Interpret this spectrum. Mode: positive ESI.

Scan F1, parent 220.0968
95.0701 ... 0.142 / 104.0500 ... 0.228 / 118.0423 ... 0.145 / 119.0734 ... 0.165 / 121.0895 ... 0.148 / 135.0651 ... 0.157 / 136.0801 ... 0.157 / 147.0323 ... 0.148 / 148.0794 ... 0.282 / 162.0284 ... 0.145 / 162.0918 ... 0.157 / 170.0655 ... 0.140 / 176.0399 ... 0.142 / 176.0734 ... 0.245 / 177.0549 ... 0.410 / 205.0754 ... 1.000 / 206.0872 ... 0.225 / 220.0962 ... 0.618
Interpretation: Ion formula C12H14NO3+; adduct and structure open. RT 3.0 min.
Fragment ions: 104.0500 = C7H6N+ | 162.0918 = C10H12NO+ (C2H2O2 lost) | 177.0549 = C10H9O3+ (C2H5N lost) | 220.0962 = C12H14NO3+ (precursor)

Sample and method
Instrument: maXis
Preparation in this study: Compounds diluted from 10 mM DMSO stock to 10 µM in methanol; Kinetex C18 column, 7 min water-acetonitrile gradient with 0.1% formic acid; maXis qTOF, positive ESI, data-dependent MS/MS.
This injection: material: natural product library compound MLS001049035; method: Bruker maXis qTOF, positive ESI, C18 reversed phase LC-MS/MS; run type: standard
Dataset: NIH Natural Products Library
